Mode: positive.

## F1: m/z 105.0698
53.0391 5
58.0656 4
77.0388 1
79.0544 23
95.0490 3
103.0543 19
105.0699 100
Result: Ion formula C8H9+; adduct and structure open. RT 39 s.
Assigned peaks: 53.0391 C4H5+ | 79.0544 C6H7+ | 105.0699 C8H9+ precursor

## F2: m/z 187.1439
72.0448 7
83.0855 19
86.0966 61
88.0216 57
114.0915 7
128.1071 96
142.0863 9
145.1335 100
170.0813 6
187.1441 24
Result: [M+H]+ of C9H18N2O2: N-(5-acetamidopentyl)acetamide, CC(=O)NCCCCCNC(C)=O. Class: Carboxylic acids and derivatives. RT 40 s.
Assigned peaks: 72.0448 C3H6NO+ | 83.0855 C6H11+ | 86.0966 C5H12N+ | 114.0915 C6H12NO+ (*CCCCNC(C)=O) | 128.1071 C7H14NO+ (*CCCCCNC(C)=O) | 142.0863 C7H12NO2+ | 145.1335 C7H17N2O+ | 187.1441 C9H19N2O2+ precursor
Candidates for C9H18N2O2 [M+H]+, with the chance of each: N-(5-acetamidopentyl)acetamide, CC(=O)NCCCCCNC(C)=O 0.96 | not listed 0.04

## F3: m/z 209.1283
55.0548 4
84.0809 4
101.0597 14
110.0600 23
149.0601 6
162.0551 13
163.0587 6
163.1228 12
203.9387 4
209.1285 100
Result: Ion formula C11H17N2O2+; adduct and structure open. RT 40 s.
Assigned peaks: 55.0548 C4H7+ | 84.0809 C5H10N+ | 101.0597 C5H9O2+ | 110.0600 C6H8NO+ | 149.0601 C9H9O2+ | 163.1228 C10H15N2+ | 209.1285 C11H17N2O2+ precursor

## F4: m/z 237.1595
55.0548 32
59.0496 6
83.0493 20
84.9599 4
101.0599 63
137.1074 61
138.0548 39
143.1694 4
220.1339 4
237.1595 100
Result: Ion formula C13H21N2O2+; adduct and structure open. RT 44 s.
Assigned peaks: 55.0548 C4H7+ | 59.0496 C3H7O+ | 83.0493 C5H7O+ | 101.0599 C5H9O2+ | 137.1074 C8H13N2+ | 138.0548 C7H8NO2+ | 220.1339 C13H18NO2+ | 237.1595 C13H21N2O2+ precursor

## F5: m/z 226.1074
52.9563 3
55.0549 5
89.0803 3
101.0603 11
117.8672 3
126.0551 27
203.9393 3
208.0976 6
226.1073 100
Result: Likely formula C11H15NO4 ([M+H]+, ion C11H16NO4+). RT 50 s.
Assigned peaks: 55.0549 C4H7+ | 101.0603 C5H9O2+ | 126.0551 C6H8NO2+ | 208.0976 C11H14NO3+ | 226.1073 C11H16NO4+ precursor
Candidates for C11H15NO4 [M+H]+, with the chance of each: 5-(3-hydroxy-2-methyl-4-oxo-1-pyridinyl)pentanoic acid, Cc1c(O)c(=O)ccn1CCCCC(=O)O 0.12 | Cc1cc(O)cc(=O)n1CCCCC(=O)O (in silico) 0.06 | not listed 0.82

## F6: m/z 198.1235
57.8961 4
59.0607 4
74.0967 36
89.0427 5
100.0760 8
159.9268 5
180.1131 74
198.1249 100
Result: Likely formula C9H15N3O2 ([M+H]+, ion C9H16N3O2+). RT 55 s.
Assigned peaks: 59.0607 C2H7N2+ | 74.0967 C4H12N+ | 100.0760 C5H10NO+ | 180.1131 C9H14N3O+ | 198.1249 C9H16N3O2+ precursor
Candidates for C9H15N3O2 [M+H]+, with the chance of each: O=C(O)CCCNCCc1cnc[nH]1 (in silico) 0.13 | CC(CC(=O)O)NCCc1c[nH]cn1 0.03 | not listed 0.84

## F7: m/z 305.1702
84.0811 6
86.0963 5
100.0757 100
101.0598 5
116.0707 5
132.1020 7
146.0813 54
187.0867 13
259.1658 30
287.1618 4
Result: Likely formula C13H24N2O6 ([M+H]+, ion C13H25N2O6+). Class: Carboxylic acids and derivatives. RT 57 s.
Assigned peaks: 84.0811 C5H10N+ | 86.0963 C5H12N+ | 100.0757 C5H10NO+ | 101.0598 C5H9O2+ | 116.0707 C5H10NO2+ | 132.1020 C6H14NO2+ | 146.0813 C6H12NO3+ | 187.0867 C11H11N2O+ | 259.1658 C12H23N2O4+
Candidates for C13H24N2O6 [M+H]+, with the chance of each: CCC(C)C(NC(=O)C(NC(C)C(=O)O)C(C)O)C(=O)O (in silico) 0.05 | CCC(C)C(NC(=O)C(C)NC(C(=O)O)C(C)O)C(=O)O (in silico) 0.05 | not listed 0.90

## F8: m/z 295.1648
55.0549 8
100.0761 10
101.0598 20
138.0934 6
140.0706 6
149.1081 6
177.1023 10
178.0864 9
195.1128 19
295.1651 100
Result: Ion formula C15H23N2O4+; adduct and structure open. RT 67 s.
Assigned peaks: 55.0549 C4H7+ | 100.0761 C5H10NO+ | 101.0598 C5H9O2+ | 140.0706 C7H10NO2+ | 149.1081 C9H13N2+ | 177.1023 C10H13N2O+ | 178.0864 C10H12NO2+ | 195.1128 C10H15N2O2+ | 295.1651 C15H23N2O4+ precursor

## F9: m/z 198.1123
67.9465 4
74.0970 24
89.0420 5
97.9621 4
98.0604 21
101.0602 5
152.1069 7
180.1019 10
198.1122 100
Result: Ion formula C10H16NO3+; adduct and structure open. RT 68 s.
Assigned peaks: 74.0970 C4H12N+ | 98.0604 C5H8NO+ | 101.0602 C5H9O2+ | 152.1069 C9H14NO+ | 180.1019 C10H14NO2+ | 198.1122 C10H16NO3+ precursor

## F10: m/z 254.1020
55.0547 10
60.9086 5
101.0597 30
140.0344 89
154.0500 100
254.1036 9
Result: Ion formula C12H16NO5+; adduct and structure open. Class: Pyridines and derivatives. RT 68 s.
Assigned peaks: 55.0547 C4H7+ | 101.0597 C5H9O2+ | 140.0344 C6H6NO3+ | 154.0500 C7H8NO3+ | 254.1036 C12H16NO5+ precursor

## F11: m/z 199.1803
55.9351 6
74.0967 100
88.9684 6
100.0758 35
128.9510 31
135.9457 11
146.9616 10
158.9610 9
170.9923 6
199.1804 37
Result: Likely formula C11H22N2O ([M+H]+, ion C11H23N2O+). Class: Organic carbonic acids and derivatives. RT 82 s.
Assigned peaks: 74.0967 C4H12N+ | 100.0758 C5H10NO+ | 199.1804 C11H23N2O+ precursor
Candidates for C11H22N2O [M+H]+, with the chance of each: 3-cyclohexyl-1,1-diethylurea, CCN(CC)C(=O)NC1CCCCC1 0.18 | not listed 0.82

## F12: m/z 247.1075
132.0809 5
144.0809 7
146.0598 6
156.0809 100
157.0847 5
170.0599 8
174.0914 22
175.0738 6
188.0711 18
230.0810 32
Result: Likely formula C13H14N2O3 ([M+H]+, ion C13H15N2O3+). RT 88 s.
Assigned peaks: 132.0809 C9H10N+ | 144.0809 C10H10N+ | 146.0598 C9H8NO+ | 156.0809 C11H10N+ | 170.0599 C11H8NO+ | 174.0914 C11H12NO+ | 188.0711 C11H10NO2+ | 230.0810 C13H12NO3+
Candidates for C13H14N2O3 [M+H]+, with the chance of each: O=C(O)C1Cc2c([nH]c3ccccc23)C(CO)N1 0.36 | N-Acetyltryptophan, CC(=O)NC(Cc1c[nH]c2ccccc12)C(=O)O 0.04 | not listed 0.60

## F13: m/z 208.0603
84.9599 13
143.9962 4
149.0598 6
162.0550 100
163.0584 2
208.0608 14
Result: Likely formula C10H9NO4 ([M+H]+, ion C10H10NO4+). RT 90 s.
Assigned peaks: 149.0598 C9H9O2+ | 162.0550 C9H8NO2+ | 208.0608 C10H10NO4+ precursor

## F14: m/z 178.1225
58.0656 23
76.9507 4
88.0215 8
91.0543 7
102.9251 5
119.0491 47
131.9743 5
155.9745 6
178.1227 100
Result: Ion formula C11H16NO+; adduct and structure open. RT 107 s.
Assigned peaks: 58.0656 C3H8N+ | 91.0543 C7H7+ | 119.0491 C8H7O+ | 178.1227 C11H16NO+ precursor
Candidates for C11H16NO [M]+, with the chance of each: trimethyl(phenacyl)azanium, C[N+](C)(C)CC(=O)c1ccccc1 0.23 | (3-formylphenyl)methyl-trimethylazanium, C[N+](C)(C)Cc1cccc(C=O)c1 0.18 | (2-formylphenyl)methyl-trimethylazanium, C[N+](C)(C)Cc1ccccc1C=O 0.17 | (4-formylphenyl)methyl-trimethylazanium, C[N+](C)(C)Cc1ccc(C=O)cc1 0.04 | not listed 0.38

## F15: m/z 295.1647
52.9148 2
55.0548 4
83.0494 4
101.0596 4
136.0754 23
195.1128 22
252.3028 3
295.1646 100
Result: Ion formula C15H23N2O4+; adduct and structure open. RT 115 s.
Assigned peaks: 55.0548 C4H7+ | 83.0494 C5H7O+ | 101.0596 C5H9O2+ | 136.0754 C8H10NO+ | 195.1128 C10H15N2O2+ | 295.1646 C15H23N2O4+ precursor

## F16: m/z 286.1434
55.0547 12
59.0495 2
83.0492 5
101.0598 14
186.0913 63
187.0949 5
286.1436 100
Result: Ion formula C17H20NO3+; adduct and structure open. RT 131 s.
Assigned peaks: 55.0547 C4H7+ | 83.0492 C5H7O+ | 101.0598 C5H9O2+ | 186.0913 C12H12NO+ | 286.1436 C17H20NO3+ precursor

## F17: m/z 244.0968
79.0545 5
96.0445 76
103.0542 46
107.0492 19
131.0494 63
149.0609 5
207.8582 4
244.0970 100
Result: Ion formula C14H14NO3+; adduct and structure open. Class: Phenylpropanoic acids. RT 132 s.
Assigned peaks: 79.0545 C6H7+ | 96.0445 C5H6NO+ | 103.0542 C8H7+ | 107.0492 C7H7O+ | 131.0494 C9H7O+ | 244.0970 C14H14NO3+ precursor
Candidates for C14H14NO3 [M]+, with the chance of each: 2-(3-hydroxypyridin-1-ium-1-yl)-3-phenylpropanoate, O=C(O)C(Cc1ccccc1)[n+]1cccc(O)c1 0.30 | not listed 0.70

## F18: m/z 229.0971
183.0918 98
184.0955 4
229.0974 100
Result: Best ion formula, uncertain: C13H13N2O2+. RT 136 s.
Assigned peaks: 183.0918 C12H11N2+ | 229.0974 C13H13N2O2+ precursor
Candidates for C13H12N2O2 [M+H]+, with the chance of each: 1,4,5,10-tetrahydrophenazine-1-carboxylic acid, O=C(O)C1C=CCC2=C1Nc1ccccc1N2 0.21 | CC1=NC(C(=O)O)Cc2c1[nH]c1ccccc21 0.12 | 2-(4,9-dihydro-3H-pyrido[3,4-b]indol-1-yl)acetic acid, O=C(O)CC1=NCCc2c1[nH]c1ccccc21 0.04 | not listed 0.63

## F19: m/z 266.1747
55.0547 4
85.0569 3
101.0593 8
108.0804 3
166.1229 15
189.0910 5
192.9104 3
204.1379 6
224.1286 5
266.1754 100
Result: Ion formula C15H24NO3+; adduct and structure open. RT 139 s.
Assigned peaks: 55.0547 C4H7+ | 101.0593 C5H9O2+ | 108.0804 C7H10N+ | 166.1229 C10H16NO+ | 189.0910 C12H13O2+ | 204.1379 C13H18NO+ | 224.1286 C12H18NO3+ | 266.1754 C15H24NO3+ precursor

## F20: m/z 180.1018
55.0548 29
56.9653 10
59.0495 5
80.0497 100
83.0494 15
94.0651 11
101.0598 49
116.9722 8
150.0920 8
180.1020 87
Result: Ion formula C10H14NO2+; adduct and structure open. RT 139 s.
Assigned peaks: 55.0548 C4H7+ | 59.0495 C3H7O+ | 80.0497 C5H6N+ | 83.0494 C5H7O+ | 94.0651 C6H8N+ | 101.0598 C5H9O2+ | 150.0920 C9H12NO+ | 180.1020 C10H14NO2+ precursor
Candidates for C10H14NO2 [M]+, with the chance of each: carboxybutylpyridinium, O=C(O)CCCC[n+]1ccccc1 0.29 | not listed 0.71

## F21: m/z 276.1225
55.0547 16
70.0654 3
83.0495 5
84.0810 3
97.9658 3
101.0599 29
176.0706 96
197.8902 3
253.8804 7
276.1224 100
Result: Ion formula C15H18NO4+; adduct and structure open. RT 140 s.
Assigned peaks: 55.0547 C4H7+ | 83.0495 C5H7O+ | 101.0599 C5H9O2+ | 176.0706 C10H10NO2+ | 276.1224 C15H18NO4+ precursor

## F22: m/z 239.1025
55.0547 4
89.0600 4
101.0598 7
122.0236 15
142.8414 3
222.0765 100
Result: Ion formula C11H15N2O4+; adduct and structure open. RT 140 s.
Assigned peaks: 55.0547 C4H7+ | 101.0598 C5H9O2+ | 122.0236 C6H4NO2+ | 222.0765 C11H12NO4+

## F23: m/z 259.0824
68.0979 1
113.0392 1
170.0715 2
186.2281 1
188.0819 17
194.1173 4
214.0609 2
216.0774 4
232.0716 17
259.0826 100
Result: Likely formula C12H10N4O3 ([M+H]+, ion C12H11N4O3+). Class: Pteridines and derivatives. RT 141 s.
Assigned peaks: 113.0392 C9H5+ | 170.0715 C10H8N3+ | 188.0819 C10H10N3O+ | 214.0609 C11H8N3O2+ | 216.0774 C11H10N3O2+ | 232.0716 C11H10N3O3+ | 259.0826 C12H11N4O3+ precursor
Candidates for C12H10N4O3 [M+H]+, with the chance of each: 8-methoxy-7-methyl-1H-benzo[g]pteridine-2,4-dione, COc1cc2nc3[nH]c(=O)[nH]c(=O)c3nc2cc1C 0.10 | 11-hydroxylumichrome, Cc1cc2nc3[nH]c(=O)[nH]c(=O)c3nc2cc1CO 0.07 | not listed 0.83

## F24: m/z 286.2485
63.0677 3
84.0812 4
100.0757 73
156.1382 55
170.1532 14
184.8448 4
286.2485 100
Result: Likely formula C15H31N3O2 ([M+H]+, ion C15H32N3O2+). RT 145 s.
Assigned peaks: 84.0812 C5H10N+ | 100.0757 C5H10NO+ | 156.1382 C9H18NO+ | 170.1532 C10H20NO+ | 286.2485 C15H32N3O2+ precursor
Candidates for C15H31N3O2 [M+H]+, with the chance of each: CCCCCC(=O)NCCCCNCCCNC(C)=O (in silico) 0.09 | CC(=O)NCCCCNCCCNC(=O)C(C)C(C)C (in silico) 0.04 | CCCCCC(=O)NCCCNCCCCNC(C)=O (in silico) 0.04 | CC(=O)NCCCNCCCCNC(=O)C(C)C(C)C (in silico) 0.03 | not listed 0.80

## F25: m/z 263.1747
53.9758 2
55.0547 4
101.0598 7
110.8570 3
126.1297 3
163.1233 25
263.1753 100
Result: Ion formula C15H23N2O2+; adduct and structure open. RT 145 s.
Assigned peaks: 55.0547 C4H7+ | 101.0598 C5H9O2+ | 163.1233 C10H15N2+ | 263.1753 C15H23N2O2+ precursor
Candidates, with the chance of each: CN1CCCC1c1ccc[n+](CCCCC(=O)O)c1 as [M]+ (in silico) 0.10 | 5-hydroxy-1-(4-phenylpiperazin-1-yl)pentan-1-one, O=C(CCCCO)N1CCN(c2ccccc2)CC1 as [M+H]+ 0.05 | O=C(CCCCO)N1CCCCC1c1cccnc1 as [M+H]+ (in silico) 0.03 | not listed 0.82

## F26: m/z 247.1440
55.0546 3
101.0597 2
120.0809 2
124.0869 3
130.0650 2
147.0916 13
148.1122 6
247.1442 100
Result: Ion formula C14H19N2O2+; adduct and structure open. RT 146 s.
Assigned peaks: 55.0546 C4H7+ | 101.0597 C5H9O2+ | 120.0809 C8H10N+ | 130.0650 C9H8N+ | 147.0916 C9H11N2+ | 148.1122 C10H14N+ | 247.1442 C14H19N2O2+ precursor

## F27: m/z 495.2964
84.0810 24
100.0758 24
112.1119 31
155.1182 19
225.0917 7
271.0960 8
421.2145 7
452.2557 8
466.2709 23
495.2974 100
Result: Likely formula C28H38N4O4 ([M+H]+, ion C28H39N4O4+). RT 148 s.
Assigned peaks: 84.0810 C5H10N+ | 100.0758 C5H10NO+ | 112.1119 C7H14N+ | 155.1182 C8H15N2O+ | 225.0917 C15H13O2+ | 271.0960 C16H15O4+ | 452.2557 C26H34N3O4+ | 466.2709 C27H36N3O4+ | 495.2974 C28H39N4O4+ precursor
Candidates for C28H38N4O4 [M+H]+, with the chance of each: O=C1CC2NCCCNCCCCN(CCCN1)C(=O)CCc1ccc(O)c(c1)Oc1ccc2cc1 (in silico) 0.17 | O=C1CC2NCCCNCCCCN(CCCN1)C(=O)C(Cc1ccc(O)cc1)c1cc2ccc1O (in silico) 0.03 | not listed 0.80

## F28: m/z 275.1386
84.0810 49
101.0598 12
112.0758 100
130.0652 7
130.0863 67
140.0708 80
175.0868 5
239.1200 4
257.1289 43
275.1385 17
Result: Likely formula C15H18N2O3 ([M+H]+, ion C15H19N2O3+). RT 148 s.
Assigned peaks: 84.0810 C5H10N+ | 101.0598 C5H9O2+ | 112.0758 C6H10NO+ | 130.0652 C9H8N+ | 130.0863 C6H12NO2+ | 140.0708 C7H10NO2+ | 175.0868 C10H11N2O+ | 257.1289 C15H17N2O2+ | 275.1385 C15H19N2O3+ precursor
Candidates for C15H18N2O3 [M+H]+, with the chance of each: O=C(O)CCCCNCC(=O)c1c[nH]c2ccccc12 (in silico) 0.10 | not listed 0.90

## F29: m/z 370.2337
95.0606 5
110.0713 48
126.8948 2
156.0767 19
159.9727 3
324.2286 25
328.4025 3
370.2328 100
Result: Best ion formula, uncertain: C18H32N3O5+. Class: Carboxylic acids and derivatives. RT 153 s.
Assigned peaks: 95.0606 C5H7N2+ | 110.0713 C5H8N3+ | 156.0767 C6H10N3O2+ | 324.2286 C17H30N3O3+ | 370.2328 C18H32N3O5+ precursor

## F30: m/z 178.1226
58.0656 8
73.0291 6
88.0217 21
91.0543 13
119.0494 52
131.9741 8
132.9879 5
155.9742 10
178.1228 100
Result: Ion formula C11H16NO+; adduct and structure open. RT 154 s.
Assigned peaks: 58.0656 C3H8N+ | 91.0543 C7H7+ | 119.0494 C8H7O+ | 178.1228 C11H16NO+ precursor
Candidates for C11H16NO [M]+, with the chance of each: trimethyl(phenacyl)azanium, C[N+](C)(C)CC(=O)c1ccccc1 0.40 | (2-formylphenyl)methyl-trimethylazanium, C[N+](C)(C)Cc1ccccc1C=O 0.14 | (3-formylphenyl)methyl-trimethylazanium, C[N+](C)(C)Cc1cccc(C=O)c1 0.10 | (4-formylphenyl)methyl-trimethylazanium, C[N+](C)(C)Cc1ccc(C=O)cc1 0.03 | not listed 0.33

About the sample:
Organism: Rattus norvegicus
MS platform: Q Exactive
Preparation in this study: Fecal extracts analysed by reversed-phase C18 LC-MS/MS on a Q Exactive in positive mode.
Study design: Fecal metabolomics of rats on a control or prebiotic diet, housed under normal light-dark cycles (NLD) or chronic disruption of rhythms (CDR), with sleep disruption (SD) or home cage (HC) conditions. The study asks how diet and circadian disruption change the gut metabolome.
Treatment: prebiotic diet
Material: feces
Study: ONR Primary - Rat - fecal
Keywords: ONR, Stool, metabolomics, sleep, GNPS
